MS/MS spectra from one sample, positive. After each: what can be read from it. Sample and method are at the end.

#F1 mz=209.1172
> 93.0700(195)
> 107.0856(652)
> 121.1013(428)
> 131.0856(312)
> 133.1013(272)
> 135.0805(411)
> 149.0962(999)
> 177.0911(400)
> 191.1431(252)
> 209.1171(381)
Composition C12H17O3+; not identified further. RT 16.9 min.
Peak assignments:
  209.1171 C12H17O3+ (precursor)
  177.0911 C11H13O2+
  149.0962 C10H13O+
  135.0805 C9H11O+
  133.1013 C10H13+
  131.0856 C10H11+
  121.1013 C9H13+
  107.0856 C8H11+
  93.0700 C7H9+

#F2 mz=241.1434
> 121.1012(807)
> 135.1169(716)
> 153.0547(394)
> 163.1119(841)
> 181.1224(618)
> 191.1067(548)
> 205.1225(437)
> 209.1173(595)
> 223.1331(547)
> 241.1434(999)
C13H21O4+; most likely C13H20O4 as [M+H]+. No structure assigned. RT 16.7 min.
Peak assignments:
  241.1434 C13H21O4+ (precursor)
  223.1331 C13H19O3+
  209.1173 C12H17O3+
  205.1225 C13H17O2+
  191.1067 C12H15O2+
  181.1224 C11H17O2+
  163.1119 C11H15O+
  153.0547 C8H9O3+
  135.1169 C10H15+
  121.1012 C9H13+

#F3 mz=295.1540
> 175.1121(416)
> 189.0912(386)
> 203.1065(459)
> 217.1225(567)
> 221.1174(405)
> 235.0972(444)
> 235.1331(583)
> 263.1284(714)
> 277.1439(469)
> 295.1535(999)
C16H23O5+; most likely C16H22O5 as [M+H]+. No structure assigned. RT 16.8 min.
Peak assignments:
  295.1535 C16H23O5+ (precursor)
  277.1439 C16H21O4+
  263.1284 C15H19O4+
  235.1331 C14H19O3+
  235.0972 C13H15O4+
  221.1174 C13H17O3+
  217.1225 C14H17O2+
  203.1065 C13H15O2+
  189.0912 C12H13O2+
  175.1121 C12H15O+
Possible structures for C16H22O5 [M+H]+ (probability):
  4% COC1=C(C)C2(O)CC(=O)OC3CCC(C)C(C1=O)C32C
  3% COC1OC2C=C(C)CCC3OC3(C)CC3OC(=O)C1C23
  3% COC12CC(C)(O)C3CCC(C(C)=O)C3C1=C(C)C(=O)O2
  90% none of these

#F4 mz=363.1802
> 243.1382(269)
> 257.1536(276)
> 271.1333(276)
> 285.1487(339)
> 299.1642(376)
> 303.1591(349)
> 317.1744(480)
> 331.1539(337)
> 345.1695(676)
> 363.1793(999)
C20H27O6+; most likely C20H26O6 as [M+H]+. No structure assigned. RT 16.7 min.
Peak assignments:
  363.1793 C20H27O6+ (precursor)
  345.1695 C20H25O5+
  331.1539 C19H23O5+
  317.1744 C19H25O4+
  303.1591 C18H23O4+
  299.1642 C19H23O3+
  285.1487 C18H21O3+
  271.1333 C17H19O3+
  257.1536 C17H21O2+
  243.1382 C16H19O2+

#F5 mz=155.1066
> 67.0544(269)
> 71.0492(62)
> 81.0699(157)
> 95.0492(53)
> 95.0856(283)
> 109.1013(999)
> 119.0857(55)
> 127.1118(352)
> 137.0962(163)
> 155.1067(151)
Composition C9H15O2+; not identified further. RT 16.7 min.
Peak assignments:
  155.1067 C9H15O2+ (precursor)
  137.0962 C9H13O+
  127.1118 C8H15O+
  119.0857 C9H11+
  109.1013 C8H13+
  95.0856 C7H11+
  95.0492 C6H7O+
  81.0699 C6H9+
  71.0492 C4H7O+
  67.0544 C5H7+

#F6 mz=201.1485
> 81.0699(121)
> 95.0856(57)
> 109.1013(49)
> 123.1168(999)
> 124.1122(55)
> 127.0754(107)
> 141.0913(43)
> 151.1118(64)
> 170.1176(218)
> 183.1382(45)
C11H21O3+; most likely C11H20O3 as [M+H]+. No structure assigned. RT 16.8 min.
Peak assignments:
  183.1382 C11H19O2+
  151.1118 C10H15O+
  141.0913 C8H13O2+
  127.0754 C7H11O2+
  123.1168 C9H15+
  109.1013 C8H13+
  95.0856 C7H11+
  81.0699 C6H9+

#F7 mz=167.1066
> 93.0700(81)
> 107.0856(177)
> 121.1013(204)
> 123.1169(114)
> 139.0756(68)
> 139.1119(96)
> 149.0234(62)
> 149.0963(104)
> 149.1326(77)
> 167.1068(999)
Composition C10H15O2+; not identified further. RT 16.7 min.
Peak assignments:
  167.1068 C10H15O2+ (precursor)
  149.0963 C10H13O+
  139.1119 C9H15O+
  139.0756 C8H11O2+
  123.1169 C9H15+
  121.1013 C9H13+
  107.0856 C8H11+
  93.0700 C7H9+

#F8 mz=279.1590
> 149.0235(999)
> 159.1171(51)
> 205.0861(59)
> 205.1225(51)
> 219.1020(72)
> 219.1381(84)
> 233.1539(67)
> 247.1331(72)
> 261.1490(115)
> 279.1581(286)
C16H23O4+; most likely C16H22O4 as [M+H]+. No structure assigned. RT 16.7 min.
Peak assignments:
  279.1581 C16H23O4+ (precursor)
  261.1490 C16H21O3+
  247.1331 C15H19O3+
  233.1539 C15H21O2+
  219.1381 C14H19O2+
  219.1020 C13H15O3+
  205.1225 C13H17O2+
  205.0861 C12H13O3+
  159.1171 C12H15+
  149.0235 C8H5O3+
Possible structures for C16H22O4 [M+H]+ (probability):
  10% Dibutyl phthalate, CCCCOC(=O)c1ccccc1C(=O)OCCCC
  4% MEHP, CCCCC(CC)COC(=O)c1ccccc1C(=O)O
  4% Diisobutyl phthalate, CC(C)COC(=O)c1ccccc1C(=O)OCC(C)C
  82% none of these

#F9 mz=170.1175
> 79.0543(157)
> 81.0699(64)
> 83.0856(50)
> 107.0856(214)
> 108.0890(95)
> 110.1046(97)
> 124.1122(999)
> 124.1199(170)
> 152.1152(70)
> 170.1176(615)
Composition C9H16NO2+; not identified further. May be an in-source fragment. RT 16.8 min.
Peak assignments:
  170.1176 C9H16NO2+ (precursor)
  124.1122 C8H14N+
  107.0856 C8H11+
  83.0856 C6H11+
  81.0699 C6H9+
  79.0543 C6H7+

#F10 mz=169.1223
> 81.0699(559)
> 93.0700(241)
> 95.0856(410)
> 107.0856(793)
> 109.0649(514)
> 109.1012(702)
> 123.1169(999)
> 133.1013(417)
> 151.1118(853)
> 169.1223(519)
Composition C10H17O2+; not identified further. RT 16.7 min.
Peak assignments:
  169.1223 C10H17O2+ (precursor)
  151.1118 C10H15O+
  133.1013 C10H13+
  123.1169 C9H15+
  109.1012 C8H13+
  109.0649 C7H9O+
  107.0856 C8H11+
  95.0856 C7H11+
  93.0700 C7H9+
  81.0699 C6H9+

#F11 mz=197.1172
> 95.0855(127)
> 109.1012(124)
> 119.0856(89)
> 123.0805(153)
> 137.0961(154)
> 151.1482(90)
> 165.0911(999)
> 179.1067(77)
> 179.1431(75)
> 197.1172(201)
Level 3: related to the [M+H]+ ion of Methyl jasmonate, CCC=CCC1C(=O)CCC1CC(=O)OC, with -C2H4 (-28.0313 Da). (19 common, 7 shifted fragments) Likely C11H16O3, observed as [M+H]+. Treat the relationship as a lead only. RT 16.9 min.
Peak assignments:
  197.1172 C11H17O3+ (precursor)
  179.1067 C11H15O2+
  165.0911 C10H13O2+
  137.0961 C9H13O+
  123.0805 C8H11O+
  119.0856 C9H11+
  109.1012 C8H13+
  95.0855 C7H11+

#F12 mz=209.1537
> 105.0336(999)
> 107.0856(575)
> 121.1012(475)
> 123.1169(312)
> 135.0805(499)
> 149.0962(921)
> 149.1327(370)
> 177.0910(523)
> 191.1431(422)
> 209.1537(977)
Composition C13H21O2+; not identified further. RT 16.8 min.
Peak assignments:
  209.1537 C13H21O2+ (precursor)
  191.1431 C13H19O+
  149.1327 C11H17+
  149.0962 C10H13O+
  135.0805 C9H11O+
  123.1169 C9H15+
  121.1012 C9H13+
  107.0856 C8H11+
  105.0336 C7H5O+

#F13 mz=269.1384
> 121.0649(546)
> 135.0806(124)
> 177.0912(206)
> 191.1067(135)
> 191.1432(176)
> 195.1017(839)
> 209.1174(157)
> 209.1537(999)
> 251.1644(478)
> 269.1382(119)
Composition C14H21O5+; not identified further. RT 16.9 min.
Peak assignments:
  269.1382 C14H21O5+ (precursor)
  209.1174 C12H17O3+
  195.1017 C11H15O3+
  191.1432 C13H19O+
  191.1067 C12H15O2+
  177.0912 C11H13O2+
  135.0806 C9H11O+
  121.0649 C8H9O+

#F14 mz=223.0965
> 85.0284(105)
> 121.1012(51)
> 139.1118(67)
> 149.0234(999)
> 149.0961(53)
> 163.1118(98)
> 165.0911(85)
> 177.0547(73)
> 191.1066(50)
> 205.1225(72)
Composition C12H15O4+; not identified further. RT 16.7 min.
Peak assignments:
  177.0547 C10H9O3+
  165.0911 C10H13O2+
  149.0961 C10H13O+
  149.0234 C8H5O3+
  139.1118 C9H15O+
  121.1012 C9H13+
  85.0284 C4H5O2+

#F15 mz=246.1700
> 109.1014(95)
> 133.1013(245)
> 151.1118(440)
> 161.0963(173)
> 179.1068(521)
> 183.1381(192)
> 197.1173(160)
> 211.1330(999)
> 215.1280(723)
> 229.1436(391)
Composition C12H24NO4+; not identified further. RT 16.7 min.
Peak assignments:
  229.1436 C12H21O4+
  215.1280 C11H19O4+
  211.1330 C12H19O3+
  197.1173 C11H17O3+
  183.1381 C11H19O2+
  179.1068 C11H15O2+
  161.0963 C11H13O+
  151.1118 C10H15O+
  133.1013 C10H13+
  109.1014 C8H13+

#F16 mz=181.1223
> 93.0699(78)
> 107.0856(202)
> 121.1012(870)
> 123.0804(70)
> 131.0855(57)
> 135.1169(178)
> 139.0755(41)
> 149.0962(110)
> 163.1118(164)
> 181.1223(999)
Composition C11H17O2+; not identified further. Class: Benzofurans. RT 16.9 min.
Peak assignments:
  181.1223 C11H17O2+ (precursor)
  163.1118 C11H15O+
  149.0962 C10H13O+
  139.0755 C8H11O2+
  135.1169 C10H15+
  131.0855 C10H11+
  123.0804 C8H11O+
  121.1012 C9H13+
  107.0856 C8H11+
  93.0699 C7H9+

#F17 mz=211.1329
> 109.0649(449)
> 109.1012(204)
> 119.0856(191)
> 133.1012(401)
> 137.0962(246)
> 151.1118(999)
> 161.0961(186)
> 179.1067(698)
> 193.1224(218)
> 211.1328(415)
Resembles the [M+H]+ spectrum of Methyl jasmonate (CCC=CCC1C(=O)CCC1CC(=O)OC, m/z 225.1485); the precursor differs by -CH2. 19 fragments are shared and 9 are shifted. Ion C12H19O3+, neutral C12H18O3. Most simply one CH2 fewer (demethylated form or lower homolog), position undetermined. The scaffold is a hypothesis. Possibly an in-source product of F15. RT 16.7 min.
Peak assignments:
  211.1328 C12H19O3+ (precursor)
  193.1224 C12H17O2+
  179.1067 C11H15O2+
  161.0961 C11H13O+
  151.1118 C10H15O+
  137.0962 C9H13O+
  133.1012 C10H13+
  119.0856 C9H11+
  109.1012 C8H13+
  109.0649 C7H9O+

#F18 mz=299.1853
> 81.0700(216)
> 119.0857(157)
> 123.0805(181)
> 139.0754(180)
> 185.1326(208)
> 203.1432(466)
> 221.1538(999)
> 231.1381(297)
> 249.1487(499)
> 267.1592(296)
Composition C16H27O5+; not identified further. RT 16.8 min.
Peak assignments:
  267.1592 C15H23O4+
  249.1487 C15H21O3+
  231.1381 C15H19O2+
  221.1538 C14H21O2+
  203.1432 C14H19O+
  185.1326 C14H17+
  139.0754 C8H11O2+
  123.0805 C8H11O+
  119.0857 C9H11+
  81.0700 C6H9+

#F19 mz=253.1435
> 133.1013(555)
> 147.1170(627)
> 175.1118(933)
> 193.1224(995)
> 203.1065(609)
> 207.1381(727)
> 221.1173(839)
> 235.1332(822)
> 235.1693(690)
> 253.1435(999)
Composition C14H21O4+; not identified further. RT 16.9 min.
Peak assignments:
  253.1435 C14H21O4+ (precursor)
  235.1332 C14H19O3+
  221.1173 C13H17O3+
  207.1381 C13H19O2+
  203.1065 C13H15O2+
  193.1224 C12H17O2+
  175.1118 C12H15O+
  147.1170 C11H15+
  133.1013 C10H13+

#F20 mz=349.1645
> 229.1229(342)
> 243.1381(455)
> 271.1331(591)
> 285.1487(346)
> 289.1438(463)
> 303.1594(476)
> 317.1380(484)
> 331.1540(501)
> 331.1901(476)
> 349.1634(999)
Composition C19H25O6+; not identified further. RT 16.8 min.
Peak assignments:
  349.1634 C19H25O6+ (precursor)
  331.1540 C19H23O5+
  317.1380 C18H21O5+
  303.1594 C18H23O4+
  289.1438 C17H21O4+
  285.1487 C18H21O3+
  271.1331 C17H19O3+
  243.1381 C16H19O2+
  229.1229 C15H17O2+

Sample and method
Listed for the study as a whole: Synechococcus, environmental samples
Mass spectrometer: Q Exactive HF
Preparation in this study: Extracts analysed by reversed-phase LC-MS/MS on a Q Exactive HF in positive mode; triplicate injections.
Method: positive mode LC-MS/MS, Q Exactive HF
Dataset: DOM Interlab-LCMS 2021 - Lab24
